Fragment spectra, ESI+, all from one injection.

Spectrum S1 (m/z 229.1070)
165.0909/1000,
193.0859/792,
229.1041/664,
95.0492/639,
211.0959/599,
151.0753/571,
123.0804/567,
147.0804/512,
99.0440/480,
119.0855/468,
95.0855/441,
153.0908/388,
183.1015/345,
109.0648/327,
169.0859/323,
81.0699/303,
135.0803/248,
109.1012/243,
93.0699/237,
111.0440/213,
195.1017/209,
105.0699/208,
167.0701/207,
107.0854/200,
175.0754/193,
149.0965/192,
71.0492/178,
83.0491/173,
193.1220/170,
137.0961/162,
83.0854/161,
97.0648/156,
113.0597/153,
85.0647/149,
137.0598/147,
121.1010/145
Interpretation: No confident match or formula. tR 1.6 min.

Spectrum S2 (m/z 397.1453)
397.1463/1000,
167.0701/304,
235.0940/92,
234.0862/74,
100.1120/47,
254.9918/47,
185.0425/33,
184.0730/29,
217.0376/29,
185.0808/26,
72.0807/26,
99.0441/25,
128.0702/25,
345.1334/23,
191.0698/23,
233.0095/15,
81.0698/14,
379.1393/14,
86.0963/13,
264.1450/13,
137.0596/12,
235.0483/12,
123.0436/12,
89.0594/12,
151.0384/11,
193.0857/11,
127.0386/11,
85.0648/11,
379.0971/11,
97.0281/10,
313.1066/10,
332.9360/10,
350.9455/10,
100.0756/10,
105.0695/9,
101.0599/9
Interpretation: Ion C17H26NaO9+, likely [M+Na]+ of C17H26O9; structure open. tR 1.6 min.
Peak formulas, by exact mass: 81.0698 C6H9+; 99.0441 C5H7O2+; 137.0596 C8H9O2+; 167.0701 C9H11O3+; 185.0425 C6H10NaO5+; 185.0808 C9H13O4+; 191.0698 C11H11O3+; 234.0862 C11H15NaO4+•; 235.0940 C11H16NaO4+; 397.1463 C17H26NaO9+ precursor

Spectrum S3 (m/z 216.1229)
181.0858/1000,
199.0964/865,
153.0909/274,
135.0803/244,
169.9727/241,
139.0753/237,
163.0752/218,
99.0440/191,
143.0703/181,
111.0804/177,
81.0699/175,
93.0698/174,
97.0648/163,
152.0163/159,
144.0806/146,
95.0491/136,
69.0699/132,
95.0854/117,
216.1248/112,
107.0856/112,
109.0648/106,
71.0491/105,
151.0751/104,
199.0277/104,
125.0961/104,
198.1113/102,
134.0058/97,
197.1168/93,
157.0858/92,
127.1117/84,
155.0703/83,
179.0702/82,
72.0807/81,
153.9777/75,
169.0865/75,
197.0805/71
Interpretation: Ion formula C10H18NO4+; adduct and structure open. tR 1.7 min.
Peak formulas, by exact mass: 69.0699 C5H9+; 71.0491 C4H7O+; 81.0699 C6H9+; 93.0698 C7H9+; 95.0491 C6H7O+; 95.0854 C7H11+; 97.0648 C6H9O+; 99.0440 C5H7O2+; 107.0856 C8H11+; 109.0648 C7H9O+; 111.0804 C7H11O+; 125.0961 C8H13O+ (C2H5NO3 lost); 127.1117 C8H15O+ (C2H3NO3 lost); 135.0803 C9H11O+ (CH7NO3 lost); 139.0753 C8H11O2+ (C2H7NO2 lost); 143.0703 C7H11O3+ (C3H7NO lost); 151.0751 C9H11O2+ (CH7NO2 lost); 153.0909 C9H13O2+ (CH5NO2 lost); 155.0703 C8H11O3+ (C2H7NO lost); 157.0858 C8H13O3+ (C2H5NO lost); 163.0752 C10H11O2+ (2 H2O + NH3 lost); 169.0865 C9H13O3+ (CH5NO lost); 181.0858 C10H13O3+ (H2O + NH3 lost); 199.0964 C10H15O4+ (NH3 lost); 216.1248 C10H18NO4+ precursor

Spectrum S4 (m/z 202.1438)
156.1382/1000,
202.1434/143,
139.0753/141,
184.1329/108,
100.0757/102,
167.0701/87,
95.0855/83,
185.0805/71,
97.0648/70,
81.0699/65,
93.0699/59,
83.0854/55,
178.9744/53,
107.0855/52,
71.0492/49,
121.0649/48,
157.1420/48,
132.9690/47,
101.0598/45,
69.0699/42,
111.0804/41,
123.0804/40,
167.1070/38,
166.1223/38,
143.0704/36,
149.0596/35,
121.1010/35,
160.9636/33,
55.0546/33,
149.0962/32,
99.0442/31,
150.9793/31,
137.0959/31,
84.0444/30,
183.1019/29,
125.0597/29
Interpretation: Ion C10H20NO3+, likely [M+H]+ of C10H19NO3; structure open. tR 1.8 min.
Peak formulas, by exact mass: 69.0699 C5H9+; 71.0492 C4H7O+; 81.0699 C6H9+; 83.0854 C6H11+; 93.0699 C7H9+; 95.0855 C7H11+; 97.0648 C6H9O+; 100.0757 C5H10NO+; 101.0598 C5H9O2+; 107.0855 C8H11+ (C2H9NO3 lost); 111.0804 C7H11O+ (C3H9NO2 lost); 121.0649 C8H9O+ (C2H11NO2 lost); 139.0753 C8H11O2+ (C2H9NO lost); 156.1382 C9H18NO+ (CH2O2 lost); 184.1329 C10H18NO2+ (H2O lost); 202.1434 C10H20NO3+ precursor

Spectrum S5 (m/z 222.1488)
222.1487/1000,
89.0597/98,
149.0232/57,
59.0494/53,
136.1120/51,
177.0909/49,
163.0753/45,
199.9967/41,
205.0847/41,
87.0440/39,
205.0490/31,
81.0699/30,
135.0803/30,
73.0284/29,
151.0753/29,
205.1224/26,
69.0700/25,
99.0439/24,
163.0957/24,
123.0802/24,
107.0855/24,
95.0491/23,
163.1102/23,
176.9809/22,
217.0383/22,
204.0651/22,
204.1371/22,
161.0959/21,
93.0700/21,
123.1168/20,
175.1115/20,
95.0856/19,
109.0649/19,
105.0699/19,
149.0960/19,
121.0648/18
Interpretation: Ion formula C13H20NO2+; adduct and structure open. tR 1.8 min.
Peak formulas, by exact mass: 59.0494 C3H7O+; 69.0700 C5H9+; 73.0284 C3H5O2+; 81.0699 C6H9+; 87.0440 C4H7O2+; 93.0700 C7H9+; 95.0491 C6H7O+; 95.0856 C7H11+; 99.0439 C5H7O2+; 105.0699 C8H9+; 107.0855 C8H11+; 109.0649 C7H9O+; 121.0648 C8H9O+; 123.0802 C8H11O+ (C5H9NO lost); 123.1168 C9H15+ (C4H5NO2 lost); 135.0803 C9H11O+ (C4H9NO lost); 149.0960 C10H13O+ (C3H7NO lost); 151.0753 C9H11O2+ (C4H9N lost); 161.0959 C11H13O+ (C2H7NO lost); 163.0753 C10H11O2+ (C3H9N lost); 175.1115 C12H15O+ (CH5NO lost); 177.0909 C11H13O2+ (C2H7N lost); 205.1224 C13H17O2+ (NH3 lost); 222.1487 C13H20NO2+ precursor

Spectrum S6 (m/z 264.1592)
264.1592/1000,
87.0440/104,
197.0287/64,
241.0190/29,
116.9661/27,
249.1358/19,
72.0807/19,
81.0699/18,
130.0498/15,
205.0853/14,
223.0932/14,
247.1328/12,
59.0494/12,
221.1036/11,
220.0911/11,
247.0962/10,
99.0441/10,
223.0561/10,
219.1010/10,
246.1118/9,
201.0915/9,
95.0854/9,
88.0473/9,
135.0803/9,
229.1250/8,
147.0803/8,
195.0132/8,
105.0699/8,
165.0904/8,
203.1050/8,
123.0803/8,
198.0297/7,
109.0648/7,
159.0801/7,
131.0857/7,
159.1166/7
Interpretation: Ion formula C15H22NO3+; adduct and structure open. tR 1.8 min.
Peak formulas, by exact mass: 59.0494 C3H7O+; 81.0699 C6H9+; 87.0440 C4H7O2+; 95.0854 C7H11+; 99.0441 C5H7O2+; 105.0699 C8H9+; 109.0648 C7H9O+; 123.0803 C8H11O+; 131.0857 C10H11+; 135.0803 C9H11O+; 147.0803 C10H11O+; 159.0801 C11H11O+; 159.1166 C12H15+; 165.0904 C10H13O2+ (C5H9NO lost); 201.0915 C13H13O2+ (C2H9NO lost); 205.0853 C12H13O3+ (C3H9N lost); 219.1010 C13H15O3+ (C2H7N lost); 221.1036 C12H15NO3+•; 247.1328 C15H19O3+ (NH3 lost); 249.1358 C14H19NO3+•; 264.1592 C15H22NO3+ precursor

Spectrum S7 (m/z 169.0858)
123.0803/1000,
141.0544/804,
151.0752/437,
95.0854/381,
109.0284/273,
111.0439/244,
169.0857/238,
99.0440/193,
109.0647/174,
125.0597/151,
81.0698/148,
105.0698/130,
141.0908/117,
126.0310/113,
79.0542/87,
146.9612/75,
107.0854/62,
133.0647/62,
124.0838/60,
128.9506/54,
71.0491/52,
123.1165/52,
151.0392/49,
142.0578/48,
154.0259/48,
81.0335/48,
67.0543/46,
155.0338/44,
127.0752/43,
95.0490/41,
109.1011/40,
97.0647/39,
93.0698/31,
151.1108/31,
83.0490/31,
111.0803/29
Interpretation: Ion formula C9H13O3+; adduct and structure open. tR 2.0 min.
Peak formulas, by exact mass: 67.0543 C5H7+; 71.0491 C4H7O+ (C5H6O2 lost); 79.0542 C6H7+ (C3H6O3 lost); 81.0335 C5H5O+ (C4H8O2 lost); 81.0698 C6H9+ (C3H4O3 lost); 95.0490 C6H7O+ (C3H6O2 lost); 95.0854 C7H11+ (C2H2O3 lost); 99.0440 C5H7O2+ (C4H6O lost); 105.0698 C8H9+ (CH2O2 + H2O lost); 107.0854 C8H11+ (CH2O3 lost); 109.0284 C6H5O2+ (C3H8O lost); 109.0647 C7H9O+ (C2H4O2 lost); 111.0439 C6H7O2+ (C3H6O lost); 123.0803 C8H11O+ (CH2O2 lost); 125.0597 C7H9O2+ (C2H4O lost); 126.0310 C6H6O3+•; 127.0752 C7H11O2+ (C2H2O lost); 133.0647 C9H9O+ (2 H2O lost); 141.0544 C7H9O3+ (C2H4 lost); 141.0908 C8H13O2+ (CO lost); 151.0752 C9H11O2+ (H2O lost); 169.0857 C9H13O3+ precursor

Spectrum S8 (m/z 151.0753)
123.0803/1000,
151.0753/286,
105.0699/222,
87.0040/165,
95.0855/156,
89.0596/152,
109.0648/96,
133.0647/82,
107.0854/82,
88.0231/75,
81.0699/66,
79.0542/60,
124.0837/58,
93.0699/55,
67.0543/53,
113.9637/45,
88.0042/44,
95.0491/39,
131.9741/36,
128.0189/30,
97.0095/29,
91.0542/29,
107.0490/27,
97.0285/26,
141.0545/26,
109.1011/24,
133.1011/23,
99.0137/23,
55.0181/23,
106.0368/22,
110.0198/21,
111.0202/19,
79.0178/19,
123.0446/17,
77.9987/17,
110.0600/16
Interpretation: Ion formula C9H11O2+; adduct and structure open. Co-elutes with S7, which gives this ion as a fragment: possibly formed in the source. tR 2.0 min.
Peak formulas, by exact mass: 67.0543 C5H7+ (C4H4O2 lost); 79.0542 C6H7+ (C3H4O2 lost); 81.0699 C6H9+ (C3H2O2 lost); 93.0699 C7H9+ (C2H2O2 lost); 95.0855 C7H11+ (C2O2 lost); 105.0699 C8H9+ (CH2O2 lost); 107.0854 C8H11+ (CO2 lost); 109.0648 C7H9O+ (C2H2O lost); 123.0803 C8H11O+ (CO lost); 133.0647 C9H9O+ (H2O lost); 151.0753 C9H11O2+ precursor

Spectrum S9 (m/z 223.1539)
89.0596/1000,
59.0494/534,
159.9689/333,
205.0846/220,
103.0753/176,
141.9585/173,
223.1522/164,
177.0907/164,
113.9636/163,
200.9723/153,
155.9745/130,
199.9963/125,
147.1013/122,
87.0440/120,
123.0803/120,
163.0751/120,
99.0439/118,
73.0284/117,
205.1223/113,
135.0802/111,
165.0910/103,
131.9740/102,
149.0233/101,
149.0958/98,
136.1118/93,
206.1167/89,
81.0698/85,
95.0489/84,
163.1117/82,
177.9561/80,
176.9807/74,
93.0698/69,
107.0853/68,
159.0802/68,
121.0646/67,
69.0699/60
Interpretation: Ion C10H23O5+, likely [M+H]+ of C10H22O5; structure open. tR 2.1 min.
Peak formulas, by exact mass: 59.0494 C3H7O+; 69.0699 C5H9+; 73.0284 C3H5O2+; 81.0698 C6H9+; 87.0440 C4H7O2+; 89.0596 C4H9O2+; 93.0698 C7H9+; 95.0489 C6H7O+; 99.0439 C5H7O2+; 103.0753 C5H11O2+; 107.0853 C8H11+; 121.0646 C8H9O+; 123.0803 C8H11O+; 135.0802 C9H11O+ (CH12O4 lost); 147.1013 C7H15O3+ (C3H8O2 lost); 223.1522 C10H23O5+ precursor

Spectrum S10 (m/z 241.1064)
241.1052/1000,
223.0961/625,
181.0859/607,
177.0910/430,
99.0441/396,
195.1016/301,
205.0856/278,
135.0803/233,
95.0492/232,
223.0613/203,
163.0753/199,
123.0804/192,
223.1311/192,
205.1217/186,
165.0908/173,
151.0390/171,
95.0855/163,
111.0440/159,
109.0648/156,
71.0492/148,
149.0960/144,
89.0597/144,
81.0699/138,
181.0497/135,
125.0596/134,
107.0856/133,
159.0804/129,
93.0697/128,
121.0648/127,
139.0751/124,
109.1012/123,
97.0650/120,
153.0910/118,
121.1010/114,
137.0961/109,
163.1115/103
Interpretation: Not annotated. tR 2.1 min.

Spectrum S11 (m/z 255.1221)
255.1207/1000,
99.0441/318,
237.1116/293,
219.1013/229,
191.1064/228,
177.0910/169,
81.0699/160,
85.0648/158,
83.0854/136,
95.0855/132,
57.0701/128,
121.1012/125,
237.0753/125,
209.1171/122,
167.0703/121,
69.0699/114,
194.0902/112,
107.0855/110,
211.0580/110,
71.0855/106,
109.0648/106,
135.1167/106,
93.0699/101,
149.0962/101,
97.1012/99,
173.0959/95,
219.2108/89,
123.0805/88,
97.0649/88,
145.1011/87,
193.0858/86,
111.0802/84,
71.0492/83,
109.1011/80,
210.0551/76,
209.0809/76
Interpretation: Not annotated. tR 2.1 min.

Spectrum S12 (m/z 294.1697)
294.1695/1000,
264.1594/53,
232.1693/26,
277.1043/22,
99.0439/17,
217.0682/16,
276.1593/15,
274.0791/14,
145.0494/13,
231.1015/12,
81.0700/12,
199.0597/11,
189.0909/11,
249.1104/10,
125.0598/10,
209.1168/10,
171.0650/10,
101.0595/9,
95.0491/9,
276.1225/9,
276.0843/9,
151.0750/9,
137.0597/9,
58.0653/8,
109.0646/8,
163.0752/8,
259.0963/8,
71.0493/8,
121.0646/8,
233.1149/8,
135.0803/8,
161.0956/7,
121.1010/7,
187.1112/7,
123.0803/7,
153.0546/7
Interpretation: Ion formula C16H24NO4+; adduct and structure open. tR 2.2 min.
Peak formulas, by exact mass: 58.0653 C3H8N+; 71.0493 C4H7O+; 81.0700 C6H9+; 95.0491 C6H7O+; 99.0439 C5H7O2+; 101.0595 C5H9O2+; 109.0646 C7H9O+; 121.0646 C8H9O+; 121.1010 C9H13+; 123.0803 C8H11O+; 125.0598 C7H9O2+; 135.0803 C9H11O+; 137.0597 C8H9O2+; 145.0494 C6H9O4+; 151.0750 C9H11O2+; 153.0546 C8H9O3+; 161.0956 C11H13O+; 163.0752 C10H11O2+; 171.0650 C8H11O4+; 187.1112 C13H15O+; 189.0909 C12H13O2+; 209.1168 C12H17O3+ (C4H7NO lost); 231.1015 C14H15O3+ (C2H9NO lost); 232.1693 C15H22NO+ (CH2O3 lost); 264.1594 C15H22NO3+ (CH2O lost); 276.1593 C16H22NO3+ (H2O lost); 294.1695 C16H24NO4+ precursor

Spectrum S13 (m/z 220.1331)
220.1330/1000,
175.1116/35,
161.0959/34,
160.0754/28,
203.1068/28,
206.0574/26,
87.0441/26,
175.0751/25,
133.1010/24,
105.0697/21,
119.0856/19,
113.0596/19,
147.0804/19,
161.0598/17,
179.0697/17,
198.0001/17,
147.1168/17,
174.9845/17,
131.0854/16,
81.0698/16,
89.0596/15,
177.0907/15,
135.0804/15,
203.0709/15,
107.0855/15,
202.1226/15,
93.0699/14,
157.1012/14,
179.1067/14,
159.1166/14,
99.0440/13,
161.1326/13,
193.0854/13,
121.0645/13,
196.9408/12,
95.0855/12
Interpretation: Ion formula C13H18NO2+; adduct and structure open. tR 2.2 min.
Peak formulas, by exact mass: 81.0698 C6H9+; 87.0441 C4H7O2+; 93.0699 C7H9+; 95.0855 C7H11+; 99.0440 C5H7O2+; 105.0697 C8H9+; 107.0855 C8H11+; 113.0596 C6H9O2+; 119.0856 C9H11+; 121.0645 C8H9O+ (C5H9NO lost); 131.0854 C10H11+ (C3H7NO2 lost); 133.1010 C10H13+ (C3H5NO2 lost); 135.0804 C9H11O+ (C4H7NO lost); 147.0804 C10H11O+ (C3H7NO lost); 147.1168 C11H15+ (C2H3NO2 lost); 157.1012 C12H13+ (CH5NO2 lost); 159.1166 C12H15+ (CH3NO2 lost); 160.0754 C10H10NO+ (C3H8O lost); 161.0598 C10H9O2+ (C3H9N lost); 161.0959 C11H13O+ (C2H5NO lost); 161.1326 C12H17+ (CHNO2 lost); 175.0751 C11H11O2+ (C2H7N lost); 175.1116 C12H15O+ (CH3NO lost); 177.0907 C11H13O2+ (C2H5N lost); 179.1067 C11H15O2+ (C2H3N lost); 202.1226 C13H16NO+ (H2O lost); 203.1068 C13H15O2+ (NH3 lost); 220.1330 C13H18NO2+ precursor

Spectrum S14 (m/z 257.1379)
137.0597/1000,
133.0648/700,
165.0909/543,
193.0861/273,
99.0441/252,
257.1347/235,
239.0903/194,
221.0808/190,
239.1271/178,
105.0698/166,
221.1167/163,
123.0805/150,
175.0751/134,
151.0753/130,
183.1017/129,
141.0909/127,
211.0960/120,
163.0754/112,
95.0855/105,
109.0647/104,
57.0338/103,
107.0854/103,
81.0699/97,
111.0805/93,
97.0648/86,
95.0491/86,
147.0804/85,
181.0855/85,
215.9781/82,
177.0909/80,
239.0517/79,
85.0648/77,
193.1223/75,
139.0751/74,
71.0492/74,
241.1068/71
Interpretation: Ion C13H21O5+, likely [M+H]+ of C13H20O5; structure open. tR 2.3 min.
Peak formulas, by exact mass: 57.0338 C3H5O+; 71.0492 C4H7O+; 81.0699 C6H9+; 85.0648 C5H9O+; 95.0491 C6H7O+; 95.0855 C7H11+; 97.0648 C6H9O+; 99.0441 C5H7O2+; 105.0698 C8H9+; 107.0854 C8H11+; 109.0647 C7H9O+; 111.0805 C7H11O+; 123.0805 C8H11O+; 133.0648 C9H9O+; 137.0597 C8H9O2+; 139.0751 C8H11O2+; 141.0909 C8H13O2+; 147.0804 C10H11O+; 151.0753 C9H11O2+; 163.0754 C10H11O2+ (C3H10O3 lost); 165.0909 C10H13O2+ (C3H8O3 lost); 175.0751 C11H11O2+ (C2H10O3 lost); 177.0909 C11H13O2+ (C2H8O3 lost); 181.0855 C10H13O3+ (C3H8O2 lost); 183.1017 C10H15O3+ (C3H6O2 lost); 193.0861 C11H13O3+ (C2H8O2 lost); 193.1223 C12H17O2+ (CH2O2 + H2O lost); 211.0960 C11H15O4+ (C2H6O lost); 221.1167 C13H17O3+ (2 H2O lost); 239.1271 C13H19O4+ (H2O lost); 241.1068 C12H17O5+ (CH4 lost)
Candidates for C13H20O5 [M+H]+, with the chance of each: 0.17 2-[4-(3-Hydroxypropyl)-2-methoxyphenoxy]-1,3-propanediol, COc1cc(CCCO)ccc1OC(CO)CO; 0.83 something else

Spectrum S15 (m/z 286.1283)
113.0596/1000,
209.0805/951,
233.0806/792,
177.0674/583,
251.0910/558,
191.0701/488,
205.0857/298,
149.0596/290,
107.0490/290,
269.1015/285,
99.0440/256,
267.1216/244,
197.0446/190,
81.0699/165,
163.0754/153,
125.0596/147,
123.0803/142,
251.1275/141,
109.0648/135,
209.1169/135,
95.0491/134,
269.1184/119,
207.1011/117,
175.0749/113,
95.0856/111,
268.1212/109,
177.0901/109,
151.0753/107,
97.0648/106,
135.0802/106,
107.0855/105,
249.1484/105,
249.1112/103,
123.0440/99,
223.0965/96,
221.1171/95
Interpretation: Ion formula C13H20NO6+; adduct and structure open. tR 2.4 min.
Peak formulas, by exact mass: 81.0699 C6H9+; 95.0491 C6H7O+; 95.0856 C7H11+; 97.0648 C6H9O+; 99.0440 C5H7O2+; 107.0490 C7H7O+; 107.0855 C8H11+; 109.0648 C7H9O+; 113.0596 C6H9O2+; 123.0440 C7H7O2+; 123.0803 C8H11O+; 125.0596 C7H9O2+; 135.0802 C9H11O+; 149.0596 C9H9O2+; 151.0753 C9H11O2+; 163.0754 C10H11O2+; 175.0749 C11H11O2+; 177.0901 C11H13O2+; 191.0701 C11H11O3+ (C2H9NO3 lost); 197.0446 C9H9O5+ (C4H11NO lost); 205.0857 C12H13O3+ (CH7NO3 lost); 207.1011 C12H15O3+ (CH5NO3 lost); 209.0805 C11H13O4+ (C2H7NO2 lost); 209.1169 C12H17O3+ (CH3NO3 lost); 223.0965 C12H15O4+ (CH5NO2 lost); 233.0806 C13H13O4+ (2 H2O + NH3 lost); 251.0910 C13H15O5+ (H2O + NH3 lost); 269.1015 C13H17O6+ (NH3 lost)

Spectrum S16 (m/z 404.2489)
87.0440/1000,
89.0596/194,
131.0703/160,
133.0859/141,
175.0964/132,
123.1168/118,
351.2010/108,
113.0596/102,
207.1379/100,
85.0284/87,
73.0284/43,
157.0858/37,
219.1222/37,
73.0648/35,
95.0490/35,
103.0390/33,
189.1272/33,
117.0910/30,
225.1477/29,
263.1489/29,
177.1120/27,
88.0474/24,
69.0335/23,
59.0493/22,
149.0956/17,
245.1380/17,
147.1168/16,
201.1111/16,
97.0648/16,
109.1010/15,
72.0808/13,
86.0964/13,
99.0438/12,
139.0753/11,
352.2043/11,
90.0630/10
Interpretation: Ion formula C16H38NO10+; adduct and structure open. Another ion of the same compound would help confirm this. tR 2.5 min.
Peak formulas, by exact mass: 73.0284 C3H5O2+; 85.0284 C4H5O2+; 87.0440 C4H7O2+; 89.0596 C4H9O2+; 113.0596 C6H9O2+; 123.1168 C9H15+; 131.0703 C6H11O3+; 133.0859 C6H13O3+; 175.0964 C8H15O4+; 207.1379 C13H19O2+; 351.2010 C16H31O8+ (2 H2O + NH3 lost)

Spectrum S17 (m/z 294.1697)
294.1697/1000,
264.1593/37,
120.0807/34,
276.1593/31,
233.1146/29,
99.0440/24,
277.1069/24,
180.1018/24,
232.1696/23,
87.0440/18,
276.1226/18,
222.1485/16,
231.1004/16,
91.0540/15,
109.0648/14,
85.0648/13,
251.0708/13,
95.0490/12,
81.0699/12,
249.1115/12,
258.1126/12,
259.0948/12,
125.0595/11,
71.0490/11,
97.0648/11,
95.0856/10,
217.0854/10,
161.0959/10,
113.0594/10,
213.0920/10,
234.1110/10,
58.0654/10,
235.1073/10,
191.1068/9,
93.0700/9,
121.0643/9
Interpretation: Ion formula C16H24NO4+; adduct and structure open. tR 2.5 min.
Peak formulas, by exact mass: 58.0654 C3H8N+; 71.0490 C4H7O+; 81.0699 C6H9+; 85.0648 C5H9O+; 87.0440 C4H7O2+; 91.0540 C7H7+; 93.0700 C7H9+; 95.0490 C6H7O+; 95.0856 C7H11+; 97.0648 C6H9O+; 99.0440 C5H7O2+; 109.0648 C7H9O+; 113.0594 C6H9O2+; 120.0807 C8H10N+; 121.0643 C8H9O+; 125.0595 C7H9O2+; 161.0959 C11H13O+; 180.1018 C10H14NO2+; 191.1068 C12H15O2+; 217.0854 C13H13O3+ (C3H11NO lost); 222.1485 C13H20NO2+ (C3H4O2 lost); 232.1696 C15H22NO+ (CH2O3 lost); 249.1115 C14H17O4+ (C2H7N lost); 264.1593 C15H22NO3+ (CH2O lost); 276.1593 C16H22NO3+ (H2O lost); 294.1697 C16H24NO4+ precursor

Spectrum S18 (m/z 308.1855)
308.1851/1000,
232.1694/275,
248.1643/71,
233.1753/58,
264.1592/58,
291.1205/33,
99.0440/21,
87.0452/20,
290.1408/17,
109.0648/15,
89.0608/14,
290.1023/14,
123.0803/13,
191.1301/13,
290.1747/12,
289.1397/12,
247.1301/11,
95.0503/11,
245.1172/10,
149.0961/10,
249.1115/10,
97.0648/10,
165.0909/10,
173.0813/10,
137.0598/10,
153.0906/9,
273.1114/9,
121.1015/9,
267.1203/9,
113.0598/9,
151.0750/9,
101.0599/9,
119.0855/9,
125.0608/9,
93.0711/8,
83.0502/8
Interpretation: Ion formula C17H26NO4+; adduct and structure open. tR 2.6 min.
Peak formulas, by exact mass: 99.0440 C5H7O2+; 109.0648 C7H9O+; 123.0803 C8H11O+; 232.1694 C15H22NO+ (C2H4O3 lost); 248.1643 C15H22NO2+ (C2H4O2 lost); 264.1592 C15H22NO3+ (C2H4O lost); 290.1747 C17H24NO3+ (H2O lost); 308.1851 C17H26NO4+ precursor
Candidates for C17H25NO4 [M+H]+, with the chance of each: 0.19 CC(C)(C)c1cc(C=NOCC(=O)O)cc(C(C)(C)C)c1O; 0.81 something else

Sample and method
Source given for the study: built environment
Mass spectrometer: Q Exactive
Study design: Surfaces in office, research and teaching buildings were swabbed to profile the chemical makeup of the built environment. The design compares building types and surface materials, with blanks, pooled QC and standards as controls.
Extract: 50% ethanol
Material: wood surface swab
Method: C18 positive ESI Q Exactive Plus
Surface location: Male Statue
Setting: teaching building
Dataset: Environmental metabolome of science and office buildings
